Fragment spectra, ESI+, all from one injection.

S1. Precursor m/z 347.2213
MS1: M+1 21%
173.0962 100 C12H13O+
267.1642 75
347.2204 62 precursor
155.0865 62 C12H11+
105.0691 58 C8H9+
133.1004 57 C10H13+
147.0809 52 C10H11O+
119.0863 50 C9H11+
169.1029 50
129.0694 48 C10H9+
143.0872 45
131.0858 43 C10H11+
121.0644 39 C8H9O+
179.1420 39 C12H19O+
145.1023 37 C11H13+
107.0886 33
149.0968 31 C10H13O+
128.0645 31
197.1339 30 C15H17+
163.1119 28 C11H15O+
225.1676 26
267.1767 25
123.0819 24
142.0809 23
193.1202 22
143.0838 21
157.1018 20 C12H13+
285.1886 19
-> C21H31O4+; most likely C21H30O4 as [M+H]+. No structure assigned. Estimated probability 0.91. It comes off at 1.7 min. Collision energy 15.
Possible structures for C21H30O4 [M+H]+ (probability): CC12CCC(O)CC1=CCC1C2C(=O)CC2(C)C1CCC21OCCO1, p=0.08 | CC12CCC(O)CC1=CC(=O)C1C2CCC2(C)C1CC1OCCOC12, p=0.07 | CC12CCC(O)CC1=CC(=O)C1C2CCC2(C)C1CCC21OCCO1, p=0.06 | CC(=O)C1CCC2C3=CC(=O)C4CC(O)C(O)CC4(C)C3CCC12C, p=0.04 | not listed, p=0.75

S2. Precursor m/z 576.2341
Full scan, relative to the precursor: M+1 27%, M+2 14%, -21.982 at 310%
576.2343 100 precursor
459.2541 1
538.2652 1
104.1073 1 C5H14NO+
-> The ion is C26H44KNNaO7S+. Another ion of the same compound would help confirm this. Estimated probability 0.93. It comes off at 3.4 min. Collision energy 15.

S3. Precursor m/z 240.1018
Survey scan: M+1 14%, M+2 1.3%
240.1020 100 precursor
157.0649 9 C11H9O+ (loss of C4H5NO)
212.1070 8 C14H14NO+ (loss of CO)
196.1124 8 C14H14N+ (loss of CO2)
212.0704 6 C13H10NO2+ (loss of C2H4)
128.0621 6 C10H8+•
167.0726 5 C12H9N+•
129.0697 5 C10H9+
194.0961 4 C14H12N+ (loss of CH2O2)
115.0543 4 C9H7+
141.0699 4 C11H9+ (loss of C4H5NO2)
168.0808 4 C12H10N+ (loss of C3H4O2)
166.0655 3 C12H8N+ (loss of C3H6O2)
165.0699 3 C13H9+ (loss of C2H5NO2)
127.0545 3 C10H7+
152.0615 2 C12H8+•
184.0753 2 C12H10NO+ (loss of C3H4O)
139.0545 2 C11H7+
193.0891 2 C14H11N+•
169.0875 2
154.0656 2 C11H8N+ (loss of C4H6O2)
156.0810 1 C11H10N+ (loss of C4H4O2)
213.1106 1
144.0575 1 C10H8O+•
180.0817 1 C13H10N+ (loss of C2H4O2)
158.0676 1
197.1152 1
151.0548 1 C12H7+ (loss of C3H7NO2)
-> The ion is C15H14NO2+. Estimated probability 0.99. It comes off at 5.0 min. Collision energy 15.

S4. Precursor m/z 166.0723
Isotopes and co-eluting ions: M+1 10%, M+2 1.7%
149.0463 100 C6H5N4O+ (loss of NH3)
135.0307 76 C5H3N4O+ (loss of CH5N)
166.0688 39
166.0751 35
109.0515 30 C4H5N4+ (loss of C2H3NO)
134.0445 25
110.0355 25 C4H4N3O+ (loss of C2H4N2)
136.0338 20
121.0508 20 C5H5N4+ (loss of CH3NO)
139.0543 17
122.0959 12
141.1371 11
127.0547 10
140.0475 9
152.0662 9
115.0546 6
150.0517 6
135.1473 6
152.0615 5
150.0410 5 C5H4N5O+ (loss of CH4)
121.0783 5
143.0620 5
134.0566 5
139.0955 5
100.1111 5
103.0523 5
124.0733 5
111.0583 4
-> C6H8N5O+; most likely C6H7N5O as [M+H]+. No structure assigned. Estimated probability 0.94. It comes off at 5.0 min. Collision energy 15.
Possible structures for C6H7N5O [M+H]+ (probability): 1-Methylguanine, Cn1c(N)nc2nc[nH]c2c1=O, p=0.20 | Cn1c(=O)[nH]c2[nH]cnc2c1=N, p=0.10 | 6-(aminomethyl)-1,7-dihydropurin-2-one, NCc1[nH]c(=O)nc2nc[nH]c12, p=0.06 | O6-MeG, COc1nc(N)nc2nc[nH]c12, p=0.04 | 6-amino-1-methyl-7H-purin-2-one, Cn1c(N)c2[nH]cnc2nc1=O, p=0.03 | not listed, p=0.57

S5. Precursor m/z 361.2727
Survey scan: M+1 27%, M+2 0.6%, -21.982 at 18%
105.0695 100 C8H9+
131.0847 82 C10H11+
268.2971 67
303.1422 59
147.1165 55 C11H15+
107.0854 54 C8H11+
145.1015 52 C11H13+
135.1171 47 C10H15+
129.0698 40 C10H9+
115.0543 35 C9H7+
143.0834 32
117.0733 31
157.1008 29 C12H13+
269.3020 29
129.0568 29
128.0621 27 C10H8+•
161.1315 23 C12H17+
217.2010 22
171.1195 21
185.1329 21 C14H17+
118.0720 20
121.1023 20 C9H13+
133.0994 20
272.2158 20 C19H28O+•
119.0867 19 C9H11+
201.1633 17 C15H21+
361.2679 17
189.1649 16 C14H21+
-> The ion is C23H37O3+. Estimated probability 0.94. It comes off at 5.2 min. Collision energy 15.

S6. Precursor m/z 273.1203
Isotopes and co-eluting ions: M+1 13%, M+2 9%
156.0423 100 C5H11KNO2+
112.0529 17 C4H11KN+
158.0400 4
-> The ion is C10H22KN2O4+. Another ion of the same compound would help confirm this. Estimated probability 0.95. It comes off at 7.4 min. Collision energy 15.

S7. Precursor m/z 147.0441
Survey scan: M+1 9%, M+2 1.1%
119.0500 100 C8H7O+ (loss of CO)
120.0531 22
103.0549 19 C8H7+ (loss of CO2)
119.0715 19
110.0595 17
101.0420 17
118.0398 13
120.1297 11
114.0171 9
120.0471 8
119.1103 8
117.0582 7
-> The ion is C9H7O2+. Another ion of the same compound would help confirm this. Estimated probability 0.93. It comes off at 8.2 min. Collision energy 15.

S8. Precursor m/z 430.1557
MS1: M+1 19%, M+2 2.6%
136.0619 100 C5H6N5+
137.0654 8
268.1052 5 C10H14N5O4+
119.0357 4 C5H3N4+
-> C16H24N5O9+; most likely C16H23N5O9 as [M+H]+. No structure assigned. Estimated probability 0.98. It comes off at 8.2 min. Collision energy 15.
Possible structures for C16H23N5O9 [M+H]+ (probability): Nc1ncnc2c1ncn2C1OC(CO)C(OC2OC(CO)C(O)C(O)C2O)C1O, p=0.22 | Nc1ncnc2c1ncn2C1OC(COC2OC(CO)C(O)C(O)C2O)C(O)C1O (in silico), p=0.13 | not listed, p=0.65

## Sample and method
MS platform: Waters SYNAPT G2-S
